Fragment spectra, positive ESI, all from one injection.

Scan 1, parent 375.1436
105.0704 = 9 [C8H9+]
125.0600 = 5 [C7H9O2+]
133.0647 = 5 [C9H9O+]
137.0598 = 14 [C8H9O2+]
151.0390 = 100 [C8H7O3+]
165.0911 = 5 [C10H13O2+]
167.0339 = 32 [C8H7O4+]
167.0703 = 11 [C9H11O3+]
181.0858 = 18 [C10H13O3+ loss of C10H10O4]
193.0860 = 5 [C11H13O3+ loss of C9H10O4]
195.0651 = 10 [C10H11O4+ loss of C10H12O3]
235.0963 = 9 [C13H15O4+ loss of C7H8O3]
251.0914 = 15 [C13H15O5+ loss of C7H8O2]
375.1440 = 5 [precursor]
Interpretation: Likely formula C20H22O7 ([M+H]+, ion C20H23O7+). CE 27.5.

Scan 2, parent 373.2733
67.0550 = 16 [C5H7+]
81.0705 = 35 [C6H9+]
95.0860 = 16 [C7H11+]
109.1015 = 13 [C8H13+]
121.1013 = 21 [C9H13+]
123.1171 = 11 [C9H15+]
137.0961 = 18 [C9H13O+]
137.1326 = 13 [C10H17+]
139.1118 = 22 [C9H15O+]
149.0961 = 10 [C10H13O+]
167.1068 = 13 [C10H15O2+]
235.1327 = 17 [C14H19O3+ loss of C10H18]
237.1485 = 82 [C14H21O3+ loss of C10H16]
373.2735 = 100 [precursor]
Interpretation: The ion is C24H37O3+. CE 27.5.

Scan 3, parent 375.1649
85.0290 = 12 [C4H5O2+]
91.0547 = 10 [C7H7+]
105.0702 = 9 [C8H9+]
107.0859 = 16 [C8H11+]
119.0857 = 27 [C9H11+]
121.1013 = 7 [C9H13+]
131.0857 = 9 [C10H11+]
147.0805 = 9 [C10H11O+]
149.0961 = 11 [C10H13O+]
165.0910 = 13 [C10H13O2+]
177.0910 = 10 [C11H13O2+ loss of C6H14O7]
195.1015 = 14 [C11H15O3+ loss of C6H12O6]
213.1121 = 100 [C11H17O4+ loss of C6H10O5]
214.1164 = 7
Interpretation: Likely formula C17H26O9 ([M+H]+, ion C17H27O9+). CE 27.5.

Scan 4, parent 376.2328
67.0550 = 31 [C5H7+]
79.0549 = 31 [C6H7+]
81.0706 = 75 [C6H9+]
85.0653 = 100 [C5H9O+]
91.0547 = 40 [C7H7+]
93.0705 = 48 [C7H9+]
105.0701 = 59 [C8H9+]
107.0859 = 63 [C8H11+]
109.1017 = 45 [C8H13+]
111.0807 = 51 [C7H11O+]
119.0858 = 41 [C9H11+]
137.0597 = 27 [C8H9O2+]
178.0989 = 44 [C11H14O2+•]
179.1435 = 32 [C12H19O+ loss of C6H15NO6]
Interpretation: Likely formula C18H30O7 ([M+NH4]+, ion C18H34NO7+). CE 27.5.

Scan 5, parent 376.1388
123.0443 = 4 [C7H7O2+]
135.0442 = 4 [C8H7O2+]
139.0389 = 21 [C7H7O3+]
163.0389 = 6 [C9H7O3+]
163.0753 = 13 [C10H11O2+]
173.0597 = 6 [C11H9O2+]
179.0702 = 5 [C10H11O3+ loss of C9H11NO4]
190.0861 = 11 [C11H12NO2+ loss of C8H10O5]
191.0702 = 54 [C11H11O3+ loss of C8H11NO4]
197.0809 = 8 [C10H13O4+ loss of C9H9NO3]
208.0967 = 100 [C11H14NO3+ loss of C8H8O4]
209.1003 = 5
341.1021 = 5 [C19H17O6+ loss of H2O + NH3]
376.1390 = 28 [precursor]
Interpretation: The ion is C19H22NO7+. CE 27.5.

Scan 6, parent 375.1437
57.0343 = 9 [C3H5O+]
67.0551 = 5 [C5H7+]
125.0599 = 8 [C7H9O2+]
137.0600 = 4 [C8H9O2+]
151.0391 = 100 [C8H7O3+]
167.0703 = 8 [C9H11O3+]
181.0859 = 31 [C10H13O3+ loss of C10H10O4]
195.0653 = 19 [C10H11O4+ loss of C10H12O3]
205.0862 = 8 [C12H13O3+ loss of C8H10O4]
233.0807 = 15 [C13H13O4+ loss of C7H10O3]
311.1275 = 10 [C19H19O4+ loss of CH2O2 + H2O]
329.1380 = 5 [C19H21O5+ loss of CH2O2]
357.1327 = 8 [C20H21O6+ loss of H2O]
Interpretation: Likely formula C20H22O7 ([M+H]+, ion C20H23O7+). CE 27.5.

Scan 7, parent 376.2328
79.0550 = 45 [C6H7+]
81.0706 = 100 [C6H9+]
85.0654 = 100 [C5H9O+]
91.0548 = 54 [C7H7+]
93.0703 = 71 [C7H9+]
105.0702 = 83 [C8H9+]
107.0860 = 90 [C8H11+]
109.1015 = 59 [C8H13+]
111.0808 = 88 [C7H11O+]
133.1014 = 46 [C10H13+]
137.0600 = 54 [C8H9O2+]
151.0390 = 45 [C8H7O3+]
151.0755 = 42 [C9H11O2+]
178.0984 = 42 [C11H14O2+•]
Interpretation: The ion is C18H34NO7+. CE 27.5.

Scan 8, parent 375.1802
91.0548 = 38 [C7H7+]
103.0546 = 23 [C8H7+]
107.0495 = 68 [C7H7O+]
119.0495 = 31 [C8H7O+]
135.0805 = 23 [C9H11O+]
151.0754 = 91 [C9H11O2+]
163.0754 = 71 [C10H11O2+]
178.0988 = 71 [C11H14O2+•]
179.0703 = 100 [C10H11O3+ loss of C11H16O3]
187.0753 = 32 [C12H11O2+ loss of C9H16O4]
191.0703 = 33 [C11H11O3+ loss of C10H16O3]
193.0860 = 22 [C11H13O3+ loss of C10H14O3]
197.0808 = 37 [C10H13O4+ loss of C11H14O2]
223.0966 = 32 [C12H15O4+ loss of C9H12O2]
Interpretation: Likely formula C21H26O6 ([M+H]+, ion C21H27O6+). CE 27.5.

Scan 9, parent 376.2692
55.0551 = 36 [C4H7+]
67.0551 = 27 [C5H7+]
69.0706 = 19 [C5H9+]
79.0549 = 19 [C6H7+]
81.0705 = 23 [C6H9+]
83.0861 = 24 [C6H11+]
93.0704 = 27 [C7H9+]
95.0859 = 24 [C7H11+]
97.1015 = 61 [C7H13+]
107.0860 = 24 [C8H11+]
109.1015 = 22 [C8H13+]
125.0965 = 62 [C8H13O+]
203.1276 = 100 [C10H19O4+ loss of C9H19NO2]
314.2684 = 25 [C18H36NO3+ loss of CH2O3]
Interpretation: The ion is C19H38NO6+. CE 27.5.

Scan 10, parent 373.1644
79.0549 = 7 [C6H7+]
91.0548 = 13 [C7H7+]
103.0547 = 8 [C8H7+]
105.0702 = 16 [C8H9+]
118.0415 = 17 [C8H6O+•]
124.0522 = 9
133.0648 = 23 [C9H9O+]
147.0440 = 10
150.0676 = 8
151.0391 = 21
151.0754 = 26 [C9H11O2+]
165.0911 = 13 [C10H13O2+]
193.0860 = 100 [C11H13O3+ loss of C10H12O3]
355.1162 = 8
Interpretation: Level 3: related to the [M+H-H2O]+ ion of 2-(4-Allyl-2,6-dimethoxyphenoxy)-1-(3,4,5-trimethoxyphenyl)-1-propanol, C=CCc1cc(OC)c(OC(C)C(O)c2cc(OC)c(OC)c(OC)c2)c(OC)c1, with -C2H4 (-28.0313 Da). That gives C21H25O6+. Treat the relationship as a lead only. CE 27.5.

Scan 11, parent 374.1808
79.0547 = 18 [C6H7+]
85.0288 = 10 [C4H5O2+]
90.0508 = 8
97.0648 = 8 [C6H9O+]
105.0705 = 10 [C8H9+]
107.0494 = 67 [C7H7O+]
135.0803 = 15 [C9H11O+]
137.0598 = 17 [C8H9O2+]
163.0753 = 55 [C10H11O2+]
167.0702 = 35 [C9H11O3+]
168.0738 = 12
180.0775 = 21 [C10H12O3+•]
195.1017 = 100 [C11H15O3+ loss of C6H13NO5]
338.7584 = 9
Interpretation: Likely formula C17H24O8 ([M+NH4]+, ion C17H28NO8+). CE 27.5.

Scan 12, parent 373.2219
81.0705 = 29 [C6H9+]
95.0859 = 42 [C7H11+]
107.0495 = 100 [C7H7O+]
109.1015 = 73 [C8H13+]
119.0858 = 35 [C9H11+]
135.1168 = 77 [C10H15+]
137.0598 = 61 [C8H9O2+]
163.0388 = 36 [C9H7O3+]
163.0753 = 90 [C10H11O2+]
167.0703 = 68 [C9H11O3+]
175.1481 = 32 [C13H19+ loss of C6H14O7]
193.1587 = 47 [C13H21O+ loss of C6H12O6]
195.1013 = 44 [C11H15O3+ loss of C8H18O4]
211.1693 = 37 [C13H23O2+ loss of C6H10O5]
Interpretation: Likely formula C19H32O7 ([M+H]+, ion C19H33O7+). CE 27.5.

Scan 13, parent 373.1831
59.0535 = 1
69.0342 = 1 [C4H5O+]
79.0548 = 1 [C6H7+]
80.0760 = 1
85.0291 = 1 [C4H5O2+]
105.0337 = 3 [C7H5O+]
145.0289 = 2 [C9H5O2+]
177.0544 = 4 [C10H9O3+ loss of C6H21NaO5]
179.0703 = 1 [C10H11O3+ loss of C6H19NaO5]
193.1206 = 1 [C10H18NaO2+ loss of C6H12O6]
195.0657 = 2 [C10H11O4+ loss of C6H19NaO4]
201.0376 = 1 [C6H10NaO6+ loss of C10H20O2]
203.0528 = 5 [C6H12NaO6+ loss of C10H18O2]
373.1832 = 100 [precursor]
Interpretation: Likely formula C16H30O8 ([M+Na]+, ion C16H30NaO8+). CE 27.5.

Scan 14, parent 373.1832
69.0341 = 1 [C4H5O+]
79.0548 = 1 [C6H7+]
85.0290 = 2 [C4H5O2+]
97.0652 = 1 [C6H9O+]
105.0339 = 8 [C7H5O+]
117.0336 = 1 [C8H5O+]
123.0444 = 1 [C7H7O2+]
145.0287 = 2 [C9H5O2+]
177.0548 = 6 [C10H9O3+ loss of C6H21NaO5]
179.0701 = 4 [C10H11O3+ loss of C6H19NaO5]
193.1204 = 1 [C10H18NaO2+ loss of C6H12O6]
195.0648 = 3 [C10H11O4+ loss of C6H19NaO4]
203.0525 = 4 [C6H12NaO6+ loss of C10H18O2]
373.1833 = 100 [precursor]
Interpretation: Likely formula C16H30O8 ([M+Na]+, ion C16H30NaO8+). CE 27.5.

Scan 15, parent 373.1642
131.0492 = 32 [C9H7O+]
161.0595 = 15 [C10H9O2+]
167.0704 = 16 [C9H11O3+]
175.0754 = 31 [C11H11O2+ loss of C10H14O4]
191.0703 = 65 [C11H11O3+ loss of C10H14O3]
193.0858 = 37 [C11H13O3+ loss of C10H12O3]
265.0858 = 16
309.1117 = 54 [C19H17O4+ loss of C2H8O2]
310.1180 = 16
323.1276 = 15 [C20H19O4+ loss of CH6O2]
327.1223 = 13 [C19H19O5+ loss of C2H6O]
329.1380 = 14 [C19H21O5+ loss of C2H4O]
341.1381 = 100 [C20H21O5+ loss of CH4O]
373.1591 = 24
Interpretation: The ion is C21H25O6+. CE 27.5.

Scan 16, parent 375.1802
91.0548 = 34 [C7H7+]
103.0547 = 22 [C8H7+]
107.0496 = 53 [C7H7O+]
119.0494 = 25 [C8H7O+]
135.0805 = 21 [C9H11O+]
151.0754 = 75 [C9H11O2+]
163.0754 = 58 [C10H11O2+]
178.0989 = 72 [C11H14O2+•]
179.0703 = 100 [C10H11O3+ loss of C11H16O3]
187.0754 = 34 [C12H11O2+ loss of C9H16O4]
191.0702 = 43 [C11H11O3+ loss of C10H16O3]
197.0809 = 38 [C10H13O4+ loss of C11H14O2]
219.1017 = 22 [C13H15O3+ loss of C8H12O3]
223.0965 = 32 [C12H15O4+ loss of C9H12O2]
Interpretation: The ion is C21H27O6+. CE 27.5.

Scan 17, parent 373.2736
67.0550 = 19 [C5H7+]
81.0705 = 41 [C6H9+]
95.0860 = 16 [C7H11+]
109.1015 = 14 [C8H13+]
121.1014 = 19 [C9H13+]
123.1171 = 13 [C9H15+]
125.0963 = 10 [C8H13O+]
137.0960 = 19 [C9H13O+]
139.1117 = 22 [C9H15O+]
167.1068 = 14 [C10H15O2+]
209.1535 = 11 [C13H21O2+ loss of C11H16O]
235.1331 = 17 [C14H19O3+ loss of C10H18]
237.1484 = 96 [C14H21O3+ loss of C10H16]
373.2733 = 100 [precursor]
Interpretation: The ion is C24H37O3+. CE 27.5.

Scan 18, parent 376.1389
85.0291 = 5 [C4H5O2+]
135.0805 = 4 [C9H11O+]
137.0597 = 19 [C8H9O2+]
139.0390 = 22 [C7H7O3+]
163.0390 = 6 [C9H7O3+]
163.0753 = 16 [C10H11O2+]
173.0599 = 7 [C11H9O2+]
179.0703 = 11 [C10H11O3+ loss of C9H11NO4]
190.0862 = 13 [C11H12NO2+ loss of C8H10O5]
191.0702 = 60 [C11H11O3+ loss of C8H11NO4]
208.0967 = 100 [C11H14NO3+ loss of C8H8O4]
209.1003 = 4
341.1016 = 6 [C19H17O6+ loss of H2O + NH3]
376.1387 = 23 [precursor]
Interpretation: The ion is C19H22NO7+. CE 27.5.

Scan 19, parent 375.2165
55.0551 = 5 [C4H7+]
57.0708 = 5 [C4H9+]
67.0550 = 7 [C5H7+]
79.0549 = 5 [C6H7+]
81.0705 = 42 [C6H9+]
95.0860 = 9 [C7H11+]
107.0859 = 5 [C8H11+]
123.1170 = 100 [C9H15+]
219.1016 = 7 [C13H15O3+ loss of C9H16O2]
235.0963 = 10 [C13H15O4+ loss of C9H16O]
237.1120 = 5 [C13H17O4+ loss of C9H14O]
253.1070 = 11 [C13H17O5+ loss of C9H14]
357.2056 = 8 [C22H29O4+ loss of H2O]
375.2161 = 72 [precursor]
Interpretation: Likely formula C22H30O5 ([M+H]+, ion C22H31O5+). CE 27.5.

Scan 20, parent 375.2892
67.0550 = 10 [C5H7+]
69.0706 = 7 [C5H9+]
81.0705 = 18 [C6H9+]
95.0860 = 11 [C7H11+]
97.0653 = 9 [C6H9O+]
107.0859 = 8 [C8H11+]
109.1016 = 9 [C8H13+]
121.1015 = 13 [C9H13+]
123.1171 = 11 [C9H15+]
139.1118 = 16 [C9H15O+]
167.1069 = 7 [C10H15O2+]
193.1588 = 9 [C13H21O+ loss of C11H18O2]
239.1641 = 66 [C14H23O3+ loss of C10H16]
375.2892 = 100 [precursor]
Interpretation: The ion is C24H39O3+. CE 27.5.

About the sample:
Source given for the study: Callistemon rigidus
Mass spectrometer: Q Exactive
Title: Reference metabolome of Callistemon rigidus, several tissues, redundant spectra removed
